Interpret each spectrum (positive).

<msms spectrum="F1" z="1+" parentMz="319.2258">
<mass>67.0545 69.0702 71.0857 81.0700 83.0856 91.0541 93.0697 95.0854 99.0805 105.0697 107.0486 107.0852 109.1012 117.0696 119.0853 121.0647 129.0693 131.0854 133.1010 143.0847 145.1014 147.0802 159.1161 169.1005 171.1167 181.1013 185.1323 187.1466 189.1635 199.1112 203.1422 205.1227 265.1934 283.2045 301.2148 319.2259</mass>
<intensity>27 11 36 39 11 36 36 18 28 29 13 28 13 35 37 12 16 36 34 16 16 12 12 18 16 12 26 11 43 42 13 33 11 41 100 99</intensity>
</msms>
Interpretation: Composition C20H31O3+; not identified further. It comes off at 5.3 min.
Peaks:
- m/z 319.2259 C20H31O3+ precursor
- m/z 301.2148 C20H29O2+
- m/z 283.2045 C20H27O+
- m/z 205.1227 C13H17O2+
- m/z 203.1422 C14H19O+
- m/z 189.1635 C14H21+
- m/z 185.1323 C14H17+
- m/z 171.1167 C13H15+
- m/z 169.1005 C13H13+
- m/z 159.1161 C12H15+
- m/z 147.0802 C10H11O+
- m/z 145.1014 C11H13+
- m/z 143.0847 C11H11+
- m/z 133.1010 C10H13+
- m/z 131.0854 C10H11+
- m/z 129.0693 C10H9+
- m/z 121.0647 C8H9O+
- m/z 119.0853 C9H11+
- m/z 117.0696 C9H9+
- m/z 109.1012 C8H13+
- m/z 107.0852 C8H11+
- m/z 107.0486 C7H7O+
- m/z 105.0697 C8H9+
- m/z 99.0805 C6H11O+
- m/z 95.0854 C7H11+
- m/z 93.0697 C7H9+
- m/z 91.0541 C7H7+
- m/z 83.0856 C6H11+
- m/z 81.0700 C6H9+
- m/z 71.0857 C5H11+
- m/z 69.0702 C5H9+
- m/z 67.0545 C5H7+

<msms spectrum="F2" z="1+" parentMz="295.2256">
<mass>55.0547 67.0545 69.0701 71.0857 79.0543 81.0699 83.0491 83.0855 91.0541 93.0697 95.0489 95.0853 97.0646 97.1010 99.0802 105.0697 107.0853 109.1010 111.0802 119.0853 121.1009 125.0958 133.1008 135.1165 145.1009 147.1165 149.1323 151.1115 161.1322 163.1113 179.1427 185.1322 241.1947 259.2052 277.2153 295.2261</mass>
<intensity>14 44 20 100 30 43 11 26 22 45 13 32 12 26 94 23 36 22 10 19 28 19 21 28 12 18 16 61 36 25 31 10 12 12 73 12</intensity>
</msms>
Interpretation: Composition C18H31O3+; not identified further. It comes off at 5.3 min.
Peaks:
- m/z 295.2261 C18H31O3+ precursor
- m/z 277.2153 C18H29O2+
- m/z 259.2052 C18H27O+
- m/z 241.1947 C18H25+
- m/z 179.1427 C12H19O+
- m/z 163.1113 C11H15O+
- m/z 161.1322 C12H17+
- m/z 151.1115 C10H15O+
- m/z 149.1323 C11H17+
- m/z 147.1165 C11H15+
- m/z 145.1009 C11H13+
- m/z 135.1165 C10H15+
- m/z 133.1008 C10H13+
- m/z 125.0958 C8H13O+
- m/z 121.1009 C9H13+
- m/z 119.0853 C9H11+
- m/z 111.0802 C7H11O+
- m/z 109.1010 C8H13+
- m/z 107.0853 C8H11+
- m/z 105.0697 C8H9+
- m/z 99.0802 C6H11O+
- m/z 97.1010 C7H13+
- m/z 97.0646 C6H9O+
- m/z 95.0853 C7H11+
- m/z 95.0489 C6H7O+
- m/z 93.0697 C7H9+
- m/z 91.0541 C7H7+
- m/z 83.0855 C6H11+
- m/z 83.0491 C5H7O+
- m/z 81.0699 C6H9+
- m/z 79.0543 C6H7+
- m/z 71.0857 C5H11+
- m/z 69.0701 C5H9+
- m/z 67.0545 C5H7+
- m/z 55.0547 C4H7+

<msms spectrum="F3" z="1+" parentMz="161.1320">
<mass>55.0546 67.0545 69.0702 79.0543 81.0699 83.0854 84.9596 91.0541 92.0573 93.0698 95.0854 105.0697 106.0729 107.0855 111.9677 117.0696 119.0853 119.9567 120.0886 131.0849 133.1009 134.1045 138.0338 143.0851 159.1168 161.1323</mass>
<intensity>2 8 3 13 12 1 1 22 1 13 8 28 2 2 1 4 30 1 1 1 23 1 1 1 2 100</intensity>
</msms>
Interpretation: Composition C12H17+; not identified further. May be an in-source fragment of F2. It comes off at 5.3 min.
Peaks:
- m/z 161.1323 C12H17+ precursor
- m/z 133.1009 C10H13+
- m/z 119.0853 C9H11+
- m/z 117.0696 C9H9+
- m/z 107.0855 C8H11+
- m/z 105.0697 C8H9+
- m/z 95.0854 C7H11+
- m/z 93.0698 C7H9+
- m/z 91.0541 C7H7+
- m/z 81.0699 C6H9+
- m/z 79.0543 C6H7+
- m/z 69.0702 C5H9+
- m/z 67.0545 C5H7+
- m/z 55.0546 C4H7+

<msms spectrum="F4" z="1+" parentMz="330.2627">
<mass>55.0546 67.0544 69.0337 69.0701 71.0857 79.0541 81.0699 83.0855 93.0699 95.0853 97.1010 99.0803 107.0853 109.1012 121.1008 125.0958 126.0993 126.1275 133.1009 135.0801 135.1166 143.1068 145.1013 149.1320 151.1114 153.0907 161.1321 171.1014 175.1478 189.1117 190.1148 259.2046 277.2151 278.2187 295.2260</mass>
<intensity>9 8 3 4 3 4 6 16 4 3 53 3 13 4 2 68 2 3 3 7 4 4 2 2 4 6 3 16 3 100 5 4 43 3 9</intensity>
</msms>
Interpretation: Composition C18H36NO4+; not identified further. Class: Fatty Acyls. It comes off at 5.4 min.
Peaks:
- m/z 295.2260 C18H31O3+
- m/z 277.2151 C18H29O2+
- m/z 189.1117 C9H17O4+
- m/z 171.1014 C9H15O3+
- m/z 153.0907 C9H13O2+
- m/z 151.1114 C10H15O+
- m/z 143.1068 C8H15O2+
- m/z 135.0801 C9H11O+
- m/z 125.0958 C8H13O+
- m/z 109.1012 C8H13+
- m/z 107.0853 C8H11+
- m/z 97.1010 C7H13+
- m/z 93.0699 C7H9+
- m/z 83.0855 C6H11+
- m/z 81.0699 C6H9+
- m/z 67.0544 C5H7+
- m/z 55.0546 C4H7+

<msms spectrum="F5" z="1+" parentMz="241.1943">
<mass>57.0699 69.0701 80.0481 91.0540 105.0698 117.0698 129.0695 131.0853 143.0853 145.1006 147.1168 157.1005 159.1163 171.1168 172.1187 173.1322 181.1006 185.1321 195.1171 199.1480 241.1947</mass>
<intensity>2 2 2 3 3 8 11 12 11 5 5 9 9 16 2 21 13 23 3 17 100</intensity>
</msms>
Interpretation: Composition C18H25+; not identified further. It comes off at 5.4 min.
Peaks:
- m/z 241.1947 C18H25+ precursor
- m/z 199.1480 C15H19+
- m/z 185.1321 C14H17+
- m/z 173.1322 C13H17+
- m/z 171.1168 C13H15+
- m/z 159.1163 C12H15+
- m/z 157.1005 C12H13+
- m/z 147.1168 C11H15+
- m/z 145.1006 C11H13+
- m/z 143.0853 C11H11+
- m/z 131.0853 C10H11+
- m/z 129.0695 C10H9+
- m/z 117.0698 C9H9+
- m/z 105.0698 C8H9+
- m/z 91.0540 C7H7+
- m/z 69.0701 C5H9+
- m/z 57.0699 C4H9+

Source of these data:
Species: Mus musculus
Instrument: Q Exactive
Preparation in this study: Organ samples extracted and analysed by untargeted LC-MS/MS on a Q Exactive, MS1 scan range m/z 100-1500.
Sex: female
Material: heart
Dataset: ABX 3D Mouse Plates 22-28
Tags: 3DMouse
Repository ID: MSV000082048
